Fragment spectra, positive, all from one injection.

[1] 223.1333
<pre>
55.054=6% [C4H7+ loss of C9H12O3]
57.070=100% [C4H9+ loss of C9H10O3]
68.997=16% [C3HO2+ loss of C10H18O]
69.069=11% [C5H9+ loss of C8H10O3]
70.098=4%
73.028=4% [C3H5O2+ loss of C10H14O]
79.054=9% [C6H7+ loss of C7H12O3]
81.069=36% [C6H9+ loss of C7H10O3]
93.070=9% [C7H9+ loss of C6H10O3]
97.064=11% [C6H9O+ loss of C7H10O2]
107.085=6% [C8H11+ loss of C5H8O3]
121.064=8% [C8H9O+ loss of C5H10O2]
121.101=8% [C9H13+ loss of C4H6O3]
131.086=5% [C10H11+ loss of C3H8O3]
149.060=12% [C9H9O2+ loss of C4H10O]
159.117=8% [C12H15+ loss of CH2O2 + H2O]
177.127=7% [C12H17O+ loss of CH2O2]
186.088=4%
</pre>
Ion formula C13H19O3+; adduct and structure open. Retention time: 8.5 min.

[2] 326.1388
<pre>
72.044=10% [C3H6NO+]
107.049=15% [C7H7O+]
135.044=35% [C8H7O2+ loss of C11H13NO2]
189.070=7% [C15H9+ loss of C4H11NO4]
191.085=11% [C15H11+ loss of C4H9NO4]
193.101=8% [C15H13+ loss of C4H7NO4]
206.073=12%
217.065=31% [C16H9O+ loss of C3H11NO3]
218.073=29%
221.096=53%
234.068=35% [C16H10O2+•]
237.091=10%
249.091=78% [C17H13O2+ loss of C2H7NO2]
249.116=71%
250.099=100% [C17H14O2+•]
251.071=22% [C16H11O3+ loss of C3H9NO]
266.094=38%
281.118=54%
</pre>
Ion formula C19H20NO4+; adduct and structure open. Retention time: 8.5 min.

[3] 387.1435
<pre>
103.054=5% [C8H7+]
131.049=34% [C9H7O+]
137.059=24% [C8H9O2+]
163.075=10% [C10H11O2+]
165.054=100% [C9H9O3+]
175.075=6% [C11H11O2+]
207.065=4%
</pre>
C21H23O7+; most likely C21H22O7 as [M+H]+. No structure assigned. Class: Furanoid lignans. Retention time: 8.6 min.
Chance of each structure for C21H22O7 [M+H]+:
- 0.20 COc1cc(CC2COC(=O)C2Cc2cc(OC)c3c(c2)OCO3)ccc1O (in silico)
- 0.80 not listed

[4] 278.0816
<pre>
56.964=15%
60.044=7%
67.054=4%
81.069=10%
84.080=12%
93.069=19%
95.085=5%
97.064=5%
105.070=4%
107.085=12%
109.101=7%
133.101=4%
135.117=13%
145.101=4%
179.072=4%
235.063=43% [C15H9NO2+•]
263.058=100% [C16H9NO3+•]
278.081=9% [C17H12NO3+ (precursor)]
</pre>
C17H12NO3+; most likely C17H11NO3 as [M+H]+. No structure assigned. Retention time: 8.6 min.

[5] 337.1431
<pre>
121.065=5% [C8H9O+]
131.049=22% [C9H7O+]
135.044=21% [C8H7O2+]
146.073=11% [C10H10O+•]
149.060=72% [C9H9O2+ loss of C12H12O2]
150.068=10%
151.076=38% [C9H11O2+ loss of C12H10O2]
161.060=56% [C10H9O2+ loss of C11H12O2]
165.091=100% [C10H13O2+ loss of C11H8O2]
173.060=15% [C11H9O2+ loss of C10H12O2]
174.068=4%
177.091=95% [C11H13O2+ loss of C10H8O2]
185.060=9% [C12H9O2+ loss of C9H12O2]
189.091=28% [C12H13O2+ loss of C9H8O2]
201.091=6% [C13H13O2+ loss of C8H8O2]
279.139=5%
306.126=12%
307.134=4%
</pre>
Ion formula C21H21O4+; adduct and structure open. Retention time: 8.6 min.

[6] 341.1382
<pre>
105.070=4% [C8H9+]
131.049=17% [C9H7O+]
133.065=21% [C9H9O+]
134.036=7%
135.044=100% [C8H7O2+]
145.065=4% [C10H9O+ loss of C10H12O4]
149.060=15% [C9H9O2+ loss of C11H12O3]
161.060=15% [C10H9O2+ loss of C10H12O3]
173.060=4% [C11H9O2+ loss of C9H12O3]
187.076=4% [C12H11O2+ loss of C8H10O3]
</pre>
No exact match. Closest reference: Knemolic acid B, O=C(O)c1c(O)cccc1CCCCCCc1ccc2c(c1)OCO2 ([M+H-H2O]+ 325.1434), shifted by +15.9949 (+O). That gives C20H21O5+. Likely change: an extra oxygen (hydroxylated or oxidized form). The scaffold is a hypothesis. Retention time: 8.6 min.

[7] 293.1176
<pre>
91.054=3%
103.054=26% [C8H7+ loss of C11H10O3]
105.070=23% [C8H9+ loss of C11H8O3]
107.049=7% [C7H7O+ loss of C12H10O2]
121.065=16% [C8H9O+ loss of C11H8O2]
131.049=93% [C9H7O+ loss of C10H10O2]
133.065=100% [C9H9O+ loss of C10H8O2]
135.044=16% [C8H7O2+ loss of C11H10O]
145.065=6% [C10H9O+ loss of C9H8O2]
149.060=22% [C9H9O2+ loss of C10H8O]
157.065=4%
160.052=3%
161.060=57% [C10H9O2+ loss of C9H8O]
173.060=7% [C11H9O2+ loss of C8H8O]
185.060=4% [C12H9O2+ loss of C7H8O]
186.068=5%
235.112=5% [C17H15O+ loss of C2H2O2]
</pre>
Ion formula C19H17O3+; adduct and structure open. Retention time: 8.6 min.

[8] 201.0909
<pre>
55.934=3%
113.963=6%
115.054=29% [C9H7+ loss of C4H6O2]
117.070=3%
128.062=95% [C10H8+•]
141.070=5% [C11H9+ loss of C2H4O2]
143.049=6% [C10H7O+ loss of C3H6O]
143.085=100% [C11H11+ loss of C2H2O2]
145.065=11% [C10H9O+ loss of C3H4O]
171.081=22% [C12H11O+ loss of CH2O]
172.052=8%
173.060=8% [C11H9O2+ loss of C2H4]
186.068=5%
</pre>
Ion formula C13H13O2+; adduct and structure open. Retention time: 8.6 min.

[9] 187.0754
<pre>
55.934=10%
72.937=3%
90.947=4%
100.957=5%
118.967=4%
128.062=19% [C10H8+•]
129.070=100% [C10H9+ loss of C2H2O2]
145.065=4% [C10H9O+ loss of C2H2O]
157.065=13% [C11H9O+ loss of CH2O]
187.075=5% [C12H11O2+ (precursor)]
</pre>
Ion formula C12H11O2+; adduct and structure open. Retention time: 8.6 min.

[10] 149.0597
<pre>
65.038=56% [C5H5+ loss of C4H4O2]
77.038=7% [C6H5+ loss of C3H4O2]
79.054=3%
91.054=100% [C7H7+ loss of C2H2O2]
93.070=13% [C7H9+ loss of C2O2]
95.049=29% [C6H7O+ loss of C3H2O]
119.049=21% [C8H7O+ loss of CH2O]
149.059=39% [C9H9O2+ (precursor)]
</pre>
Ion formula C9H9O2+; adduct and structure open. Retention time: 8.6 min.

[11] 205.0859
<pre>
55.934=4%
91.054=6% [C7H7+ loss of C5H6O3]
115.054=5% [C9H7+ loss of C3H6O3]
116.062=3%
117.070=39% [C9H9+ loss of C3H4O3]
119.085=7% [C9H11+ loss of C3H2O3]
128.062=9%
129.070=100% [C10H9+ loss of C2H4O3]
131.049=6%
133.065=4%
135.044=7% [C8H7O2+ loss of C4H6O]
144.057=6%
145.065=75% [C10H9O+ loss of C2H4O2]
147.080=9%
157.065=37% [C11H9O+ loss of CH4O2]
174.068=14% [C11H10O2+•]
175.076=11% [C11H11O2+ loss of CH2O]
187.076=23% [C12H11O2+ loss of H2O]
</pre>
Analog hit: 1-[3-hydroxy-2-(2-hydroxypropan-2-yl)-2,3-dihydro-1-benzofuran-5-yl]ethanone | CC(=O)c1ccc2c(c1)C(O)C(C(C)(C)O)O2 | [M+H-H2O]+ | delta -14.0157 | -CH2. That gives C12H13O3+. The formula is firmer than the structure. Retention time: 8.6 min.

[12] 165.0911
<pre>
65.038=8% [C5H5+ loss of C5H8O2]
78.046=10% [C6H6+•]
79.054=51% [C6H7+ loss of C4H6O2]
91.054=35% [C7H7+ loss of C3H6O2]
92.062=7%
95.049=12% [C6H7O+ loss of C4H6O]
103.054=16% [C8H7+ loss of C2H6O2]
104.062=13% [C8H8+•]
105.069=34% [C8H9+ loss of C2H4O2]
107.049=63% [C7H7O+ loss of C3H6O]
119.049=13% [C8H7O+ loss of C2H6O]
120.057=18% [C8H8O+•]
121.064=100% [C8H9O+ loss of C2H4O]
122.072=20% [C8H10O+•]
135.044=9% [C8H7O2+ loss of C2H6]
149.059=15% [C9H9O2+ loss of CH4]
150.067=12% [C9H10O2+•]
165.091=39% [C10H13O2+ (precursor)]
</pre>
Ion formula C10H13O2+; adduct and structure open. Retention time: 8.7 min.

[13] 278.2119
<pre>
56.965=46%
58.065=94% [C3H8N+]
60.044=39% [C2H6NO+]
81.069=50% [C6H9+ loss of C11H19NO2]
84.080=41% [C5H10N+ loss of C12H18O2]
93.069=76% [C7H9+ loss of C10H19NO2]
95.085=39% [C7H11+ loss of C10H17NO2]
105.069=57% [C8H9+ loss of C9H19NO2]
107.085=99% [C8H11+ loss of C9H17NO2]
109.101=39% [C8H13+ loss of C9H15NO2]
119.085=34% [C9H11+ loss of C8H17NO2]
121.101=35% [C9H13+ loss of C8H15NO2]
131.085=53% [C10H11+ loss of C7H17NO2]
135.117=42% [C10H15+ loss of C7H13NO2]
145.101=78% [C11H13+ loss of C6H15NO2]
159.117=73% [C12H15+ loss of C5H13NO2]
173.132=40% [C13H17+ loss of C4H11NO2]
201.163=100% [C15H21+ loss of C2H7NO2]
</pre>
Ion formula C17H28NO2+; adduct and structure open. Retention time: 8.8 min.

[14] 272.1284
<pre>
70.065=5%
72.081=5%
98.060=15% [C5H8NO+ (*C(=O)N1CCCC1)]
115.054=30% [C9H7+ loss of C7H11NO3]
135.044=82% [C8H7O2+ loss of C8H11NO]
137.084=6%
143.049=27% [C10H7O+ loss of C6H11NO2]
159.044=7% [C10H7O2+ loss of C6H11NO]
171.044=21% [C11H7O2+ loss of C5H11NO]
173.060=12% [C11H9O2+ (*C=CC=Cc1ccc2c(c1)OCO2)]
201.055=100% [C12H9O3+ (*C(=O)C=CC=Cc1ccc2c(c1)OCO2)]
</pre>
[M+H]+ of Piperyline (C16H17NO3); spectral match. O=C(C=CC=Cc1ccc2c(c1)OCO2)N1CCCC1 A positional isomer or stereoisomer could give the same spectrum. Retention time: 8.8 min.

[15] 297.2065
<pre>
79.054=15% [C6H7+]
81.069=32% [C6H9+]
91.054=17% [C7H7+]
93.069=29% [C7H9+]
95.085=26% [C7H11+]
105.069=60% [C8H9+ loss of C9H20O4]
107.085=51% [C8H11+ loss of C9H18O4]
109.101=15% [C8H13+ loss of C9H16O4]
119.085=67% [C9H11+ loss of C8H18O4]
121.101=21% [C9H13+ loss of C8H16O4]
127.111=18% [C8H15O+ loss of C9H14O3]
131.085=26% [C10H11+ loss of C7H18O4]
133.101=44% [C10H13+ loss of C7H16O4]
145.101=76% [C11H13+ loss of C6H16O4]
159.116=61% [C12H15+ loss of C5H14O4]
161.132=100% [C12H17+ loss of C5H12O4]
173.133=15%
201.163=29% [C15H21+ loss of C2H8O4]
</pre>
Tentative composition C17H29O4+. Retention time: 8.8 min.

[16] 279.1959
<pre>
67.054=16% [C5H7+]
79.054=20% [C6H7+]
81.070=37% [C6H9+ loss of C11H18O3]
85.064=22% [C5H9O+ loss of C12H18O2]
91.054=26% [C7H7+ loss of C10H20O3]
93.070=49% [C7H9+ loss of C10H18O3]
95.085=31% [C7H11+ loss of C10H16O3]
105.070=100% [C8H9+ loss of C9H18O3]
107.085=58% [C8H11+ loss of C9H16O3]
117.070=22% [C9H9+ loss of C8H18O3]
119.085=95% [C9H11+ loss of C8H16O3]
121.101=24% [C9H13+ loss of C8H14O3]
131.085=42% [C10H11+ loss of C7H16O3]
133.101=49% [C10H13+ loss of C7H14O3]
145.101=88% [C11H13+ loss of C6H14O3]
159.117=69% [C12H15+ loss of C5H12O3]
161.132=83% [C12H17+ loss of C5H10O3]
219.057=29%
</pre>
Ion formula C17H27O3+; adduct and structure open. Retention time: 8.9 min.

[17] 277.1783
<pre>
67.054=8% [C5H7+]
79.054=7% [C6H7+ loss of C11H18O3]
81.069=39% [C6H9+ loss of C11H16O3]
93.069=5% [C7H9+ loss of C10H16O3]
95.085=9% [C7H11+ loss of C10H14O3]
105.070=6% [C8H9+ loss of C9H16O3]
107.085=7% [C8H11+ loss of C9H14O3]
109.065=14% [C7H9O+ loss of C10H16O2]
111.044=9% [C6H7O2+ loss of C11H18O]
119.085=7% [C9H11+ loss of C8H14O3]
135.081=4%
137.059=100% [C8H9O2+ loss of C9H16O]
147.116=5% [C11H15+ loss of C6H10O3]
</pre>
Ion formula C17H25O3+; adduct and structure open. Retention time: 9.0 min.

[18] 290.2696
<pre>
57.070=23% [C4H9+]
58.065=24% [C3H8N+]
60.044=7% [C2H6NO+]
71.085=8% [C5H11+]
74.060=32% [C3H8NO+]
86.060=7% [C4H8NO+]
88.075=74% [C4H10NO+]
118.086=24% [C5H12NO2+ loss of C11H24O]
122.081=17% [C4H12NO3+ loss of C12H24]
242.248=100% [C15H32NO+ loss of CH4O2]
290.269=11% [C16H36NO3+ (precursor)]
</pre>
Ion formula C16H36NO3+; adduct and structure open. Class: Organonitrogen compounds. Retention time: 9.1 min.

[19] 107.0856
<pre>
65.038=37% [C5H5+ loss of C3H6]
67.054=3%
79.054=15% [C6H7+ loss of C2H4]
91.054=100% [C7H7+ loss of CH4]
92.062=5%
95.049=9%
105.070=14%
107.085=5% [C8H11+ (precursor)]
</pre>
Ion formula C8H11+; adduct and structure open. Retention time: 9.2 min.

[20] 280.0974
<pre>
219.068=29% [C15H9NO+•]
220.060=5%
235.063=7%
236.071=44% [C15H10NO2+ loss of C2H4O]
247.062=3%
248.070=4% [C16H10NO2+ loss of CH4O]
250.049=3%
251.058=7%
264.065=100% [C16H10NO3+ loss of CH4]
265.073=29% [C16H11NO3+•]
280.097=48% [C17H14NO3+ (precursor)]
</pre>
C17H14NO3+; most likely C17H13NO3 as [M+H]+. No structure assigned. Retention time: 9.2 min.
Chance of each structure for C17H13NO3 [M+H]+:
- 0.22 Aristolactam BII, COc1cc2c3c(cc4ccccc4c3c1OC)N=C2O
- 0.07 COc1cc2ccnc3c2c(c1OC)-c1cc(O)ccc1-3
- 0.04 COc1cc2ccnc3c2c(c1OC)-c1c(O)cccc1-3
- 0.67 not listed

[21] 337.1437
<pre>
103.054=4%
121.065=5% [C8H9O+]
131.049=26% [C9H7O+]
135.044=24% [C8H7O2+]
146.072=11% [C10H10O+•]
149.059=74% [C9H9O2+ loss of C12H12O2]
150.067=10%
151.075=39% [C9H11O2+ loss of C12H10O2]
161.059=59% [C10H9O2+ loss of C11H12O2]
165.091=100% [C10H13O2+ loss of C11H8O2]
173.060=12% [C11H9O2+ loss of C10H12O2]
177.091=91% [C11H13O2+ loss of C10H8O2]
185.060=8% [C12H9O2+ loss of C9H12O2]
189.091=23% [C12H13O2+ loss of C9H8O2]
201.090=4% [C13H13O2+ loss of C8H8O2]
279.138=4%
306.125=7%
</pre>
Ion formula C21H21O4+; adduct and structure open. Retention time: 9.2 min.

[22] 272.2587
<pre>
56.049=3%
57.070=20% [C4H9+]
58.065=12% [C3H8N+]
70.065=12% [C4H8N+]
71.085=6% [C5H11+]
72.080=5% [C4H10N+]
81.070=3%
86.060=59% [C4H8NO+ loss of C12H26O]
100.075=100% [C5H10NO+ loss of C11H24O]
118.086=8% [C5H12NO2+ loss of C11H22]
132.093=4%
188.143=8%
254.248=62% [C16H32NO+ loss of H2O]
272.259=3% [C16H34NO2+ (precursor)]
</pre>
Ion formula C16H34NO2+; adduct and structure open. Retention time: 9.2 min.

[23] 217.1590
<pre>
67.054=12% [C5H7+ loss of C10H14O]
79.054=12% [C6H7+ loss of C9H14O]
91.054=21% [C7H7+ loss of C8H14O]
95.085=14% [C7H11+ loss of C8H10O]
105.069=27% [C8H9+ loss of C7H12O]
107.085=38% [C8H11+ loss of C7H10O]
115.054=19% [C9H7+ loss of C6H14O]
117.069=17% [C9H9+ loss of C6H12O]
119.085=18% [C9H11+ loss of C6H10O]
129.069=100% [C10H9+ loss of C5H12O]
131.085=51% [C10H11+ loss of C5H10O]
141.070=67%
157.065=23%
157.101=17% [C12H13+ loss of C3H8O]
159.080=16% [C11H11O+ loss of C4H10]
159.116=40% [C12H15+ loss of C3H6O]
169.064=15%
187.075=12%
</pre>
Ion formula C15H21O+; adduct and structure open. Retention time: 9.2 min.

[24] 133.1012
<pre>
55.054=7% [C4H7+ loss of C6H6]
77.039=3%
79.054=27% [C6H7+ loss of C4H6]
91.054=53% [C7H7+ loss of C3H6]
93.070=7% [C7H9+ loss of C3H4]
95.049=12%
103.055=13% [C8H7+ loss of C2H6]
105.070=100% [C8H9+ loss of C2H4]
115.055=11%
117.070=20% [C9H9+ loss of CH4]
118.078=16% [C9H10+•]
131.086=7%
133.102=26% [C10H13+ (precursor)]
</pre>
Ion formula C10H13+; adduct and structure open. Retention time: 9.3 min.

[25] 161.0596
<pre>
55.934=5%
78.930=32%
91.054=8% [C7H7+ loss of C3H2O2]
95.049=7% [C6H7O+ loss of C4H2O]
96.941=15%
103.054=100% [C8H7+ loss of C2H2O2]
105.069=14% [C8H9+ loss of C2O2]
119.085=49%
119.957=10%
131.049=36% [C9H7O+ loss of CH2O]
146.083=9%
</pre>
Ion formula C10H9O2+; adduct and structure open. Retention time: 9.3 min.

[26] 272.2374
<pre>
70.065=14% [C4H8N+]
81.069=29% [C6H9+ loss of C13H21N]
84.080=12% [C5H10N+ loss of C14H20]
96.080=9% [C6H10N+ loss of C13H20]
97.088=14%
100.075=6%
108.080=12% [C7H10N+ loss of C12H20]
117.069=14% [C9H9+ loss of C10H21N]
119.085=13% [C9H11+ loss of C10H19N]
124.112=9% [C8H14N+ loss of C11H16]
132.093=41% [C10H12+•]
134.096=25% [C9H12N+ loss of C10H18]
134.109=9%
135.116=6% [C10H15+ loss of C9H15N]
162.127=7% [C11H16N+ loss of C8H14]
188.143=100% [C13H18N+ loss of C6H12]
202.159=22% [C14H20N+ loss of C5H10]
203.167=11% [C14H21N+•]
</pre>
Tentative composition C19H30N+. Retention time: 9.3 min.
Chance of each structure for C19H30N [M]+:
- 0.12 CC(C)=CCCC(C)=CC=CC(C)=CC=[N+]1CCCC1 (in silico)
- 0.88 not listed

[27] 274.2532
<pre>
69.070=23% [C5H9+]
70.065=4%
81.070=19% [C6H9+ loss of C13H23N]
95.073=4%
95.085=6% [C7H11+ loss of C12H21N]
122.096=100% [C8H12N+ loss of C11H20]
124.112=4%
137.120=24%
138.127=24% [C9H16N+ loss of C10H16]
</pre>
C19H32N+; most likely C19H31N as [M+H]+. No structure assigned. Retention time: 9.3 min.

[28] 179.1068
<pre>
55.934=46%
57.033=100% [C3H5O+ loss of C8H10O]
67.054=6% [C5H7+ loss of C6H8O2]
68.942=12%
79.054=7% [C6H7+ loss of C5H8O2]
81.070=18% [C6H9+ loss of C5H6O2]
85.064=9% [C5H9O+ loss of C6H6O]
91.054=10% [C7H7+ loss of C4H8O2]
93.069=9% [C7H9+ loss of C4H6O2]
95.085=7% [C7H11+ loss of C4H4O2]
96.937=8%
96.961=10%
105.069=45% [C8H9+ loss of C3H6O2]
114.948=12%
114.971=6%
119.085=11% [C9H11+ loss of C2H4O2]
128.950=17%
151.075=7% [C9H11O2+ loss of C2H4]
</pre>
C11H15O2+; most likely C11H14O2 as [M+H]+. No structure assigned. Retention time: 9.4 min.

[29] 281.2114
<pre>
67.054=15% [C5H7+]
69.070=17% [C5H9+]
79.054=17% [C6H7+]
81.070=100% [C6H9+]
91.054=9% [C7H7+ loss of C10H22O3]
93.070=45% [C7H9+ loss of C10H20O3]
95.086=30% [C7H11+ loss of C10H18O3]
97.065=7% [C6H9O+ loss of C11H20O2]
105.070=21% [C8H9+ loss of C9H20O3]
107.086=50% [C8H11+ loss of C9H18O3]
109.101=22% [C8H13+ loss of C9H16O3]
119.086=21% [C9H11+ loss of C8H18O3]
121.102=9% [C9H13+ loss of C8H16O3]
123.117=15% [C9H15+ loss of C8H14O3]
133.102=10% [C10H13+ loss of C7H16O3]
135.117=25% [C10H15+ loss of C7H14O3]
137.097=5% [C9H13O+ loss of C8H16O2]
147.117=10%
</pre>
Ion formula C17H29O3+; adduct and structure open. Retention time: 9.4 min.

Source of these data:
Species: Piper nigrum
Run details: method: Orbitrap ID-X, LC-MS/MS
Title: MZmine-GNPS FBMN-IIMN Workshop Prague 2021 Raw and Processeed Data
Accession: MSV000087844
